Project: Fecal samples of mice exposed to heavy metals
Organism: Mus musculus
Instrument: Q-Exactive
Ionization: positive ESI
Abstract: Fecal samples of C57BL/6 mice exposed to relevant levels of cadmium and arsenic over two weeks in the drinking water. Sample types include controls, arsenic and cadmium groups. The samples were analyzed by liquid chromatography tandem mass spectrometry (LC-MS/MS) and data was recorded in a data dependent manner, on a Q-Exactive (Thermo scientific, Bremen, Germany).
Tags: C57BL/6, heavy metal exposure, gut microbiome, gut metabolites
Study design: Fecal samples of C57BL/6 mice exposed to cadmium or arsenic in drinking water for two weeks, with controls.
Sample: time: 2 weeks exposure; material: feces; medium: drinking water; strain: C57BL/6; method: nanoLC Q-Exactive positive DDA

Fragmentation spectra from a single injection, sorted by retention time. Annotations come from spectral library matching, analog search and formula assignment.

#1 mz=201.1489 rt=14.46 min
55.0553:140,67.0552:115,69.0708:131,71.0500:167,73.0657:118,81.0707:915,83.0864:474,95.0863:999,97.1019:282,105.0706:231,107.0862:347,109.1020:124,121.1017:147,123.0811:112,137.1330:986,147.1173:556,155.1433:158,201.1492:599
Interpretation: Likely formula C11H20O3 ([M+H]+, ion C11H21O3+).
Assigned peaks: m/z 201.1492 precursor; m/z 155.1433 C10H19O+ (CH2O2 lost); m/z 147.1173 C11H15+ (3 H2O lost); m/z 137.1330 C10H17+ (CH2O2 + H2O lost); m/z 123.0811 C8H11O+ (C3H10O2 lost); m/z 121.1017 C9H13+ (C2H8O3 lost); m/z 109.1020 C8H13+ (C3H8O3 lost); m/z 107.0862 C8H11+ (C3H10O3 lost); m/z 105.0706 C8H9+ (C3H12O3 lost); m/z 97.1019 C7H13+; m/z 95.0863 C7H11+; m/z 83.0864 C6H11+; m/z 81.0707 C6H9+; m/z 73.0657 C4H9O+; m/z 71.0500 C4H7O+; m/z 69.0708 C5H9+; m/z 67.0552 C5H7+; m/z 55.0553 C4H7+
Possible structures for C11H20O3 [M+H]+ (probability): 9-acetyl pelargonic acid, CC(=O)CCCCCCCCC(=O)O: 27%; something else: 73%

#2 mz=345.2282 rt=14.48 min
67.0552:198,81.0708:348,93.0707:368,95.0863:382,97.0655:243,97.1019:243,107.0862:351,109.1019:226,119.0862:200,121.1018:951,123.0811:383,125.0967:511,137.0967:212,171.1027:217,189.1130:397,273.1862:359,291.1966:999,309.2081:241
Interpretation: Likely formula C18H32O6 ([M+H]+, ion C18H33O6+).
Assigned peaks: m/z 309.2081 C18H29O4+ (2 H2O lost); m/z 291.1966 C18H27O3+ (3 H2O lost); m/z 273.1862 C18H25O2+ (H8O4 lost); m/z 189.1130 C9H17O4+; m/z 171.1027 C9H15O3+; m/z 137.0967 C9H13O+; m/z 125.0967 C8H13O+; m/z 123.0811 C8H11O+; m/z 121.1018 C9H13+; m/z 119.0862 C9H11+; m/z 109.1019 C8H13+; m/z 107.0862 C8H11+; m/z 97.1019 C7H13+; m/z 97.0655 C6H9O+; m/z 95.0863 C7H11+; m/z 93.0707 C7H9+; m/z 81.0708 C6H9+; m/z 67.0552 C5H7+

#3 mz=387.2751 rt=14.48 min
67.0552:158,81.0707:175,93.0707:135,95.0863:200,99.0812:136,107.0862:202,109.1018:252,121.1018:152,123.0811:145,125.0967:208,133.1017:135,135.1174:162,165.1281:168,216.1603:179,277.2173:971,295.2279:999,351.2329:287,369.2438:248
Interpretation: Likely formula C21H38O6 ([M+H]+, ion C21H39O6+).
Assigned peaks: m/z 295.2279 C18H31O3+ (C3H8O3 lost); m/z 277.2173 C18H29O2+; m/z 165.1281 C11H17O+; m/z 135.1174 C10H15+; m/z 133.1017 C10H13+; m/z 125.0967 C8H13O+; m/z 123.0811 C8H11O+; m/z 121.1018 C9H13+; m/z 109.1018 C8H13+; m/z 107.0862 C8H11+; m/z 99.0812 C6H11O+; m/z 95.0863 C7H11+; m/z 93.0707 C7H9+; m/z 81.0707 C6H9+; m/z 67.0552 C5H7+

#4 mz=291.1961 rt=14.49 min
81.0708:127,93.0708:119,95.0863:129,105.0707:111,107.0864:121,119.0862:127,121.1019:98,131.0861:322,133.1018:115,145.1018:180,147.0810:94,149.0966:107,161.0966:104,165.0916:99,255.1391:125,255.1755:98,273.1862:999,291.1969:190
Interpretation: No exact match. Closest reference: FA 18:2;O3 ([M+H-2H2O]+ 293.2111), shifted by -2.0157 (-H2). Ion formula C18H27O3+. The link is tentative. Co-elutes with 2, which gives this ion as a fragment: possibly formed in the source.
Assigned peaks: m/z 291.1969 precursor; m/z 273.1862 C18H25O2+ (H2O lost); m/z 255.1755 C18H23O+ (2 H2O lost); m/z 161.0966 C11H13O+; m/z 149.0966 C10H13O+; m/z 147.0810 C10H11O+; m/z 145.1018 C11H13+; m/z 133.1018 C10H13+; m/z 131.0861 C10H11+; m/z 121.1019 C9H13+; m/z 119.0862 C9H11+; m/z 107.0864 C8H11+; m/z 105.0707 C8H9+; m/z 95.0863 C7H11+; m/z 93.0708 C7H9+; m/z 81.0708 C6H9+

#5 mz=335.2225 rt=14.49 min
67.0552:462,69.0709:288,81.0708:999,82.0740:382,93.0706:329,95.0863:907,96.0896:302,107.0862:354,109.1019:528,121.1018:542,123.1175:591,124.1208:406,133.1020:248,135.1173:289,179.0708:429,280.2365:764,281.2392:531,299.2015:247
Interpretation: Likely formula C20H30O4 ([M+H]+, ion C20H31O4+).
Assigned peaks: m/z 299.2015 C20H27O2+ (2 H2O lost); m/z 179.0708 C10H11O3+; m/z 135.1173 C10H15+; m/z 133.1020 C10H13+; m/z 123.1175 C9H15+; m/z 121.1018 C9H13+; m/z 109.1019 C8H13+; m/z 107.0862 C8H11+; m/z 95.0863 C7H11+; m/z 93.0706 C7H9+; m/z 81.0708 C6H9+; m/z 69.0709 C5H9+; m/z 67.0552 C5H7+

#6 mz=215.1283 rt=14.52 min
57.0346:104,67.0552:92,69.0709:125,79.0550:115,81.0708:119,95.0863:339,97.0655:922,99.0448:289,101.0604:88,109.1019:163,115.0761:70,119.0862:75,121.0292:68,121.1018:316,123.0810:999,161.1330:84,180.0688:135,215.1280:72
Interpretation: Likely formula C11H18O4 ([M+H]+, ion C11H19O4+).
Assigned peaks: m/z 215.1280 precursor; m/z 123.0810 C8H11O+ (C3H8O3 lost); m/z 121.1018 C9H13+ (C2H6O4 lost); m/z 119.0862 C9H11+ (C2H8O4 lost); m/z 115.0761 C6H11O2+; m/z 109.1019 C8H13+; m/z 101.0604 C5H9O2+; m/z 99.0448 C5H7O2+; m/z 97.0655 C6H9O+; m/z 95.0863 C7H11+; m/z 81.0708 C6H9+; m/z 79.0550 C6H7+; m/z 69.0709 C5H9+; m/z 67.0552 C5H7+; m/z 57.0346 C3H5O+

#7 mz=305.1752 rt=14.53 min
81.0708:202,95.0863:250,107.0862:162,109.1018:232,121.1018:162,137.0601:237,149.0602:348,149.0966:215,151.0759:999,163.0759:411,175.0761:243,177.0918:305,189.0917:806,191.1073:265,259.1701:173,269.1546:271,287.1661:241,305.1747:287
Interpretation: Composition C18H25O4+; not identified further.
Assigned peaks: m/z 305.1747 precursor; m/z 287.1661 C18H23O3+ (H2O lost); m/z 269.1546 C18H21O2+ (2 H2O lost); m/z 259.1701 C17H23O2+ (CH2O2 lost); m/z 191.1073 C12H15O2+; m/z 189.0917 C12H13O2+; m/z 177.0918 C11H13O2+; m/z 175.0761 C11H11O2+; m/z 163.0759 C10H11O2+; m/z 151.0759 C9H11O2+; m/z 149.0966 C10H13O+; m/z 149.0602 C9H9O2+; m/z 137.0601 C8H9O2+; m/z 121.1018 C9H13+; m/z 109.1018 C8H13+; m/z 107.0862 C8H11+; m/z 95.0863 C7H11+; m/z 81.0708 C6H9+

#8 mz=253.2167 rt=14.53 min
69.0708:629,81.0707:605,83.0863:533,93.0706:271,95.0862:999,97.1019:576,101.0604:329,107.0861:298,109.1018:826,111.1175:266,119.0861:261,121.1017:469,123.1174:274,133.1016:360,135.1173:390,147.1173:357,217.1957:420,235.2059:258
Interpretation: Composition C16H29O2+; not identified further.
Assigned peaks: m/z 235.2059 C16H27O+ (H2O lost); m/z 217.1957 C16H25+ (2 H2O lost); m/z 135.1173 C10H15+; m/z 133.1016 C10H13+; m/z 123.1174 C9H15+; m/z 121.1017 C9H13+; m/z 119.0861 C9H11+; m/z 111.1175 C8H15+; m/z 109.1018 C8H13+; m/z 107.0861 C8H11+; m/z 101.0604 C5H9O2+; m/z 97.1019 C7H13+; m/z 95.0862 C7H11+; m/z 93.0706 C7H9+; m/z 83.0863 C6H11+; m/z 81.0707 C6H9+; m/z 69.0708 C5H9+

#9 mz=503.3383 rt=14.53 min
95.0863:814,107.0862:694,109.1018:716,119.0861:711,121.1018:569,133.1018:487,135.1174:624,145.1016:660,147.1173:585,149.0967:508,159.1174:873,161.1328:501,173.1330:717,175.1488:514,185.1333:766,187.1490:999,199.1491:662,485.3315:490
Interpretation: Tentative: ilexgeninA (C30H46O6, [M+H]+), OC1(C)C(C)CCC2(C(=O)O)CCC3(C)C(=CCC4C5(C)CCC(O)C(C)(C(=O)O)C5CCC43C)C21, or a close isomer. Compound class: Lipids and lipid-like molecules / Prenol lipids.
Assigned peaks: m/z 199.1491 C15H19+; m/z 187.1490 C14H19+; m/z 185.1333 C14H17+; m/z 175.1488 C13H19+; m/z 173.1330 C13H17+; m/z 161.1328 C12H17+; m/z 159.1174 C12H15+; m/z 147.1173 C11H15+; m/z 145.1016 C11H13+; m/z 135.1174 C10H15+; m/z 133.1018 C10H13+; m/z 121.1018 C9H13+; m/z 119.0861 C9H11+; m/z 109.1018 C8H13+; m/z 107.0862 C8H11+; m/z 95.0863 C7H11+

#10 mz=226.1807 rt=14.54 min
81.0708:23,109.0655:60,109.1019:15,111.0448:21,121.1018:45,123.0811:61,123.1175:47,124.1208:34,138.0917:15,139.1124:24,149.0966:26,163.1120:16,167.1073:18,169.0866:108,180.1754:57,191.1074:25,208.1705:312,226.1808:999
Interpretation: Composition C13H24NO2+; not identified further.
Assigned peaks: m/z 226.1808 precursor; m/z 208.1705 C13H22NO+ (H2O lost); m/z 180.1754 C12H22N+ (CH2O2 lost); m/z 167.1073 C10H15O2+ (C3H9N lost); m/z 163.1120 C11H15O+ (C2H9NO lost); m/z 149.0966 C10H13O+ (C3H11NO lost); m/z 139.1124 C9H15O+ (C4H9NO lost); m/z 138.0917 C8H12NO+ (C5H12O lost); m/z 123.1175 C9H15+; m/z 123.0811 C8H11O+; m/z 121.1018 C9H13+; m/z 111.0448 C6H7O2+; m/z 109.1019 C8H13+; m/z 109.0655 C7H9O+; m/z 81.0708 C6H9+

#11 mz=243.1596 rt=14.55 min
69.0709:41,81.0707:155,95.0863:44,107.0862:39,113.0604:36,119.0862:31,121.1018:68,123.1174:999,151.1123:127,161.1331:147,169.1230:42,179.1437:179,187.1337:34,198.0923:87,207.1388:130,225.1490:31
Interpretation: Likely formula C13H22O4 ([M+H]+, ion C13H23O4+).
Assigned peaks: m/z 207.1388 C13H19O2+ (2 H2O lost); m/z 179.1437 C12H19O+ (CH2O2 + H2O lost); m/z 169.1230 C10H17O2+ (C3H6O2 lost); m/z 161.1331 C12H17+ (CH6O4 lost); m/z 151.1123 C10H15O+ (C3H8O3 lost); m/z 123.1174 C9H15+; m/z 121.1018 C9H13+; m/z 95.0863 C7H11+; m/z 81.0707 C6H9+; m/z 69.0709 C5H9+

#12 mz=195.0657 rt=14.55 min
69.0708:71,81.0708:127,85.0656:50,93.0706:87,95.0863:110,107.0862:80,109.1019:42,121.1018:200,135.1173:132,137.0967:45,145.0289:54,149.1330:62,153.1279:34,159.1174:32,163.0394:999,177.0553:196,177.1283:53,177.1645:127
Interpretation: Likely formula C10H10O4 ([M+H]+, ion C10H11O4+).
Assigned peaks: m/z 177.0553 C10H9O3+ (H2O lost); m/z 163.0394 C9H7O3+ (CH4O lost); m/z 145.0289 C9H5O2+ (CH6O2 lost); m/z 107.0862 C8H11+ (C2O4 lost); m/z 95.0863 C7H11+ (C3O4 lost); m/z 93.0706 C7H9+; m/z 81.0708 C6H9+

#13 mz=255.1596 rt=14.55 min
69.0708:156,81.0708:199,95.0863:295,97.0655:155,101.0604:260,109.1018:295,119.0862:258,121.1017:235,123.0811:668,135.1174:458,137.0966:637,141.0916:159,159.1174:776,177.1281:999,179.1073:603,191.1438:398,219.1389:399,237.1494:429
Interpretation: Likely formula C14H22O4 ([M+H]+, ion C14H23O4+).
Assigned peaks: m/z 237.1494 C14H21O3+ (H2O lost); m/z 219.1389 C14H19O2+ (2 H2O lost); m/z 191.1438 C13H19O+ (CH2O2 + H2O lost); m/z 179.1073 C11H15O2+ (C3H8O2 lost); m/z 177.1281 C12H17O+ (C2H6O3 lost); m/z 159.1174 C12H15+ (C2H8O4 lost); m/z 141.0916 C8H13O2+; m/z 137.0966 C9H13O+; m/z 135.1174 C10H15+; m/z 123.0811 C8H11O+; m/z 121.1017 C9H13+; m/z 119.0862 C9H11+; m/z 109.1018 C8H13+; m/z 101.0604 C5H9O2+; m/z 97.0655 C6H9O+; m/z 95.0863 C7H11+; m/z 81.0708 C6H9+; m/z 69.0708 C5H9+

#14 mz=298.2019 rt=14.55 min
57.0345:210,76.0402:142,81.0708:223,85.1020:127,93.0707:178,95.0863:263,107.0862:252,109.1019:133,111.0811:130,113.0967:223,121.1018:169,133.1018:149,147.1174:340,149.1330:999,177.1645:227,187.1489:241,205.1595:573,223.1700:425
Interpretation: Composition C16H28NO4+; not identified further.
Assigned peaks: m/z 223.1700 C14H23O2+ (C2H5NO2 lost); m/z 205.1595 C14H21O+ (C2H7NO3 lost); m/z 187.1489 C14H19+; m/z 177.1645 C13H21+; m/z 149.1330 C11H17+; m/z 147.1174 C11H15+; m/z 133.1018 C10H13+; m/z 121.1018 C9H13+; m/z 113.0967 C7H13O+; m/z 111.0811 C7H11O+; m/z 109.1019 C8H13+; m/z 107.0862 C8H11+; m/z 95.0863 C7H11+; m/z 93.0707 C7H9+; m/z 85.1020 C6H13+; m/z 81.0708 C6H9+; m/z 76.0402 C2H6NO2+; m/z 57.0345 C3H5O+

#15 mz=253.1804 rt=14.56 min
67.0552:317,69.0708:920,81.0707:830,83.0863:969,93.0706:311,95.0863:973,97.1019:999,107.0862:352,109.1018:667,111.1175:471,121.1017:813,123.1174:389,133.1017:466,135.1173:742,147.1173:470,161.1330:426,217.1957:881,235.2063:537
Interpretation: Composition C15H25O3+; not identified further.
Assigned peaks: m/z 161.1330 C12H17+ (C3H8O3 lost); m/z 147.1173 C11H15+; m/z 135.1173 C10H15+; m/z 133.1017 C10H13+; m/z 123.1174 C9H15+; m/z 121.1017 C9H13+; m/z 111.1175 C8H15+; m/z 109.1018 C8H13+; m/z 107.0862 C8H11+; m/z 97.1019 C7H13+; m/z 95.0863 C7H11+; m/z 93.0706 C7H9+; m/z 83.0863 C6H11+; m/z 81.0707 C6H9+; m/z 69.0708 C5H9+; m/z 67.0552 C5H7+

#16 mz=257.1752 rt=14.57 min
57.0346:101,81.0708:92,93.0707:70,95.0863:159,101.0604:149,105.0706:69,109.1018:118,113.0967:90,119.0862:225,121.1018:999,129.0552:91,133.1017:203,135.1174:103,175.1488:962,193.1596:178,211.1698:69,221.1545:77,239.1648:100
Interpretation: Level 3: related to the [M+H]+ ion of Dodecanedioic acid, O=C(O)CCCCCCCCCCC(=O)O, with +C2H2 (+26.0157 Da). Formula C14H24O4, [M+H]+. The link is tentative.
Assigned peaks: m/z 239.1648 C14H23O3+ (H2O lost); m/z 221.1545 C14H21O2+ (2 H2O lost); m/z 211.1698 C13H23O2+ (CH2O2 lost); m/z 193.1596 C13H21O+ (CH2O2 + H2O lost); m/z 175.1488 C13H19+ (CH6O4 lost); m/z 135.1174 C10H15+; m/z 133.1017 C10H13+; m/z 121.1018 C9H13+; m/z 119.0862 C9H11+; m/z 109.1018 C8H13+; m/z 105.0706 C8H9+; m/z 101.0604 C5H9O2+; m/z 95.0863 C7H11+; m/z 93.0707 C7H9+; m/z 81.0708 C6H9+; m/z 57.0346 C3H5O+

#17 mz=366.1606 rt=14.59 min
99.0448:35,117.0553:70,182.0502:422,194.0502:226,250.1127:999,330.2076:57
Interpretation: Likely formula C16H23N5O3S ([M+H]+, ion C16H24N5O3S+).
Assigned peaks: m/z 250.1127 C11H16N5S+; m/z 194.0502 C7H8N5S+; m/z 182.0502 C6H8N5S+; m/z 117.0553 C5H9O3+
Possible structures for C16H23N5O3S [M+H]+ (probability): CSc1nc(NCC=C(C)C)c2ncn(C3CC(O)C(CO)O3)c2n1 (in silico): 19%; something else: 81%

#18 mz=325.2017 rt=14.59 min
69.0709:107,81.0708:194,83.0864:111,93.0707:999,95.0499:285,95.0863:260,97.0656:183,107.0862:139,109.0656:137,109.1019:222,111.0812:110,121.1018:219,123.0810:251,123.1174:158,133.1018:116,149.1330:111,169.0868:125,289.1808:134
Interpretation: Composition C18H29O5+; not identified further.
Assigned peaks: m/z 289.1808 C18H25O3+ (2 H2O lost); m/z 169.0868 C9H13O3+; m/z 149.1330 C11H17+; m/z 133.1018 C10H13+; m/z 123.1174 C9H15+; m/z 123.0810 C8H11O+; m/z 121.1018 C9H13+; m/z 111.0812 C7H11O+; m/z 109.1019 C8H13+; m/z 109.0656 C7H9O+; m/z 107.0862 C8H11+; m/z 97.0656 C6H9O+; m/z 95.0863 C7H11+; m/z 95.0499 C6H7O+; m/z 93.0707 C7H9+; m/z 83.0864 C6H11+; m/z 81.0708 C6H9+; m/z 69.0709 C5H9+

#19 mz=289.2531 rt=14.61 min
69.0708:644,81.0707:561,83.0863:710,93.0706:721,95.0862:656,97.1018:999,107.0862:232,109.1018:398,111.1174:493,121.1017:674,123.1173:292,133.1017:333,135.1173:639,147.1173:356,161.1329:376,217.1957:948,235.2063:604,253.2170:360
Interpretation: Composition C20H33O+; not identified further.
Assigned peaks: m/z 235.2063 C16H27O+ (C4H6 lost); m/z 217.1957 C16H25+ (C4H8O lost); m/z 161.1329 C12H17+; m/z 147.1173 C11H15+; m/z 135.1173 C10H15+; m/z 133.1017 C10H13+; m/z 123.1173 C9H15+; m/z 121.1017 C9H13+; m/z 111.1174 C8H15+; m/z 109.1018 C8H13+; m/z 107.0862 C8H11+; m/z 97.1018 C7H13+; m/z 95.0862 C7H11+; m/z 93.0706 C7H9+; m/z 83.0863 C6H11+; m/z 81.0707 C6H9+; m/z 69.0708 C5H9+

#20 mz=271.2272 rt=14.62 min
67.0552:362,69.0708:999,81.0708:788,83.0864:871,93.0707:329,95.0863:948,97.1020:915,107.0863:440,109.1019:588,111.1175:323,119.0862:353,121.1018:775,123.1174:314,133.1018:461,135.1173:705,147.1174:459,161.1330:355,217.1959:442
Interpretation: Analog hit: Nephrosteranic acid | CCCCCCCCCCCC1OC(=O)C(C)C1C(=O)O | [M+H]+ | delta -27.9949 | -CO. Likely C16H30O3, observed as [M+H]+. The scaffold is a hypothesis.
Assigned peaks: m/z 217.1959 C16H25+ (3 H2O lost); m/z 147.1174 C11H15+; m/z 135.1173 C10H15+; m/z 133.1018 C10H13+; m/z 123.1174 C9H15+; m/z 121.1018 C9H13+; m/z 119.0862 C9H11+; m/z 109.1019 C8H13+; m/z 107.0863 C8H11+; m/z 97.1020 C7H13+; m/z 95.0863 C7H11+; m/z 93.0707 C7H9+; m/z 83.0864 C6H11+; m/z 81.0708 C6H9+; m/z 69.0708 C5H9+; m/z 67.0552 C5H7+

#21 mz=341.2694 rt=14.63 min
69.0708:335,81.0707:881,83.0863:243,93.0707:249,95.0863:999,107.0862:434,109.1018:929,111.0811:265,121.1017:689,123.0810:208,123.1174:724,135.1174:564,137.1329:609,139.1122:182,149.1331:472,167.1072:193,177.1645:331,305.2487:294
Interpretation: Composition C20H37O4+; not identified further.
Assigned peaks: m/z 305.2487 C20H33O2+ (2 H2O lost); m/z 177.1645 C13H21+; m/z 167.1072 C10H15O2+; m/z 149.1331 C11H17+; m/z 139.1122 C9H15O+; m/z 137.1329 C10H17+; m/z 135.1174 C10H15+; m/z 123.1174 C9H15+; m/z 123.0810 C8H11O+; m/z 121.1017 C9H13+; m/z 111.0811 C7H11O+; m/z 109.1018 C8H13+; m/z 107.0862 C8H11+; m/z 95.0863 C7H11+; m/z 93.0707 C7H9+; m/z 83.0863 C6H11+; m/z 81.0707 C6H9+; m/z 69.0708 C5H9+

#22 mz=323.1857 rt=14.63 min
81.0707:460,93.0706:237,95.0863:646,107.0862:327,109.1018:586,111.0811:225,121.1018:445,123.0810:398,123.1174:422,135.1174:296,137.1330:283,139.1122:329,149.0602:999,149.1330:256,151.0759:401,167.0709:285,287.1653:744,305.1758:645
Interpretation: Composition C18H27O5+; not identified further.
Assigned peaks: m/z 305.1758 C18H25O4+ (H2O lost); m/z 287.1653 C18H23O3+ (2 H2O lost); m/z 167.0709 C9H11O3+; m/z 151.0759 C9H11O2+; m/z 149.1330 C11H17+; m/z 149.0602 C9H9O2+; m/z 139.1122 C9H15O+; m/z 137.1330 C10H17+; m/z 135.1174 C10H15+; m/z 123.1174 C9H15+; m/z 123.0810 C8H11O+; m/z 121.1018 C9H13+; m/z 111.0811 C7H11O+; m/z 109.1018 C8H13+; m/z 107.0862 C8H11+; m/z 95.0863 C7H11+; m/z 93.0706 C7H9+; m/z 81.0707 C6H9+

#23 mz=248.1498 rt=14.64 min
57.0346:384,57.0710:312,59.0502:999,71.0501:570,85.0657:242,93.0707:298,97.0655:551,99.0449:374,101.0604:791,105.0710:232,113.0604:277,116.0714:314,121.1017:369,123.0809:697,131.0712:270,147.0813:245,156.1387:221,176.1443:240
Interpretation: Composition C11H22NO5+; not identified further.
Assigned peaks: m/z 156.1387 C9H18NO+ (C2H4O4 lost); m/z 147.0813 C10H11O+; m/z 131.0712 C6H11O3+; m/z 123.0809 C8H11O+; m/z 121.1017 C9H13+; m/z 113.0604 C6H9O2+; m/z 105.0710 C8H9+; m/z 101.0604 C5H9O2+; m/z 99.0449 C5H7O2+; m/z 97.0655 C6H9O+; m/z 93.0707 C7H9+; m/z 85.0657 C5H9O+; m/z 71.0501 C4H7O+; m/z 59.0502 C3H7O+; m/z 57.0710 C4H9+; m/z 57.0346 C3H5O+

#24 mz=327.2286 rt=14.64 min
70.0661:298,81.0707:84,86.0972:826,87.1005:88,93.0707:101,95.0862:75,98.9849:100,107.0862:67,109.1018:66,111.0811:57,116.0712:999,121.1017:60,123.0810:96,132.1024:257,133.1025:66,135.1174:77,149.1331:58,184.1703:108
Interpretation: Likely formula C17H30N2O4 ([M+H]+, ion C17H31N2O4+). Likely class: Carboxylic acids and derivatives.
Assigned peaks: m/z 184.1703 C11H22NO+; m/z 149.1331 C11H17+; m/z 135.1174 C10H15+; m/z 133.1025 C10H13+; m/z 132.1024 C6H14NO2+; m/z 123.0810 C8H11O+; m/z 121.1017 C9H13+; m/z 116.0712 C5H10NO2+; m/z 111.0811 C7H11O+; m/z 109.1018 C8H13+; m/z 107.0862 C8H11+; m/z 95.0862 C7H11+; m/z 93.0707 C7H9+; m/z 86.0972 C5H12N+; m/z 81.0707 C6H9+; m/z 70.0661 C4H8N+

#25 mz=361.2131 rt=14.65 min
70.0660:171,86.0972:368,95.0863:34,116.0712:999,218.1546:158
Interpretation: Likely formula C20H28N2O4 ([M+H]+, ion C20H29N2O4+). Likely class: Carboxylic acids and derivatives.
Assigned peaks: m/z 218.1546 C14H20NO+; m/z 116.0712 C5H10NO2+; m/z 86.0972 C5H12N+; m/z 70.0660 C4H8N+

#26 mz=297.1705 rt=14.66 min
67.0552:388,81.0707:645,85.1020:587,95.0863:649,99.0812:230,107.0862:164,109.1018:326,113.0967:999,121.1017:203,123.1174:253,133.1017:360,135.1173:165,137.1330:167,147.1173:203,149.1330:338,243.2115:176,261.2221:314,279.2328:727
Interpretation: Composition C16H25O5+; not identified further. Another ion of the same compound would help confirm this.
Assigned peaks: m/z 149.1330 C11H17+; m/z 147.1173 C11H15+; m/z 137.1330 C10H17+; m/z 135.1173 C10H15+; m/z 133.1017 C10H13+; m/z 123.1174 C9H15+; m/z 121.1017 C9H13+; m/z 113.0967 C7H13O+; m/z 109.1018 C8H13+; m/z 107.0862 C8H11+; m/z 99.0812 C6H11O+; m/z 95.0863 C7H11+; m/z 85.1020 C6H13+; m/z 81.0707 C6H9+; m/z 67.0552 C5H7+

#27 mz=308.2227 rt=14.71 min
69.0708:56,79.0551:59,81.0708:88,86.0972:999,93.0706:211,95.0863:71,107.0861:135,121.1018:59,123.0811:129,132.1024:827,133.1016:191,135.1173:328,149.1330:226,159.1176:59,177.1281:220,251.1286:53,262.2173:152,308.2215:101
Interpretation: Composition C18H30NO3+; not identified further. Likely class: Carboxylic acids and derivatives.
Assigned peaks: m/z 308.2215 precursor; m/z 262.2173 C17H28NO+ (CH2O2 lost); m/z 177.1281 C12H17O+; m/z 159.1176 C12H15+; m/z 149.1330 C11H17+; m/z 135.1173 C10H15+; m/z 133.1016 C10H13+; m/z 132.1024 C6H14NO2+; m/z 123.0811 C8H11O+; m/z 121.1018 C9H13+; m/z 107.0861 C8H11+; m/z 95.0863 C7H11+; m/z 93.0706 C7H9+; m/z 86.0972 C5H12N+; m/z 81.0708 C6H9+; m/z 79.0551 C6H7+; m/z 69.0708 C5H9+

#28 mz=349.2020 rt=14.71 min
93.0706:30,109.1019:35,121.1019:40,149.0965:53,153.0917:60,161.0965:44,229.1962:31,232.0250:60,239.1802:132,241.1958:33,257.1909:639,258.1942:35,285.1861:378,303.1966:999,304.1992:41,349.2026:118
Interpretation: Likely formula C20H28O5 ([M+H]+, ion C20H29O5+).
Assigned peaks: m/z 349.2026 precursor; m/z 303.1966 C19H27O3+ (CH2O2 lost); m/z 285.1861 C19H25O2+ (CH2O2 + H2O lost); m/z 257.1909 C18H25O+ (C2H4O4 lost); m/z 239.1802 C18H23+; m/z 161.0965 C11H13O+; m/z 153.0917 C9H13O2+; m/z 149.0965 C10H13O+
Possible structures for C20H28O5 [M+H]+ (probability): Gibberellin A53, C=C1CC23CC1(O)CCC2C1(C)CCCC(C)(C(=O)O)C1C3C(=O)O: 4%; C=C1CC23CC1CCC2C1(CO)CCCC(C)(C(=O)O)C1C3C(=O)O: 4%; C=C1CC2(C=O)CC1CCC2C1(C)CCCC(C)(C(=O)O)C1C(=O)O: 3%; something else: 89%

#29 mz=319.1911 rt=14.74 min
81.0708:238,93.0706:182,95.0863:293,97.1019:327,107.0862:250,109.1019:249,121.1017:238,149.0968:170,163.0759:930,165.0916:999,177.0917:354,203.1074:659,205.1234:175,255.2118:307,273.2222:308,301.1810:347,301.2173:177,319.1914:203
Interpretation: Composition C19H27O4+; not identified further.
Assigned peaks: m/z 319.1914 precursor; m/z 301.1810 C19H25O3+ (H2O lost); m/z 205.1234 C13H17O2+; m/z 203.1074 C13H15O2+; m/z 177.0917 C11H13O2+; m/z 165.0916 C10H13O2+; m/z 163.0759 C10H11O2+; m/z 149.0968 C10H13O+; m/z 121.1017 C9H13+; m/z 109.1019 C8H13+; m/z 107.0862 C8H11+; m/z 97.1019 C7H13+; m/z 95.0863 C7H11+; m/z 93.0706 C7H9+; m/z 81.0708 C6H9+
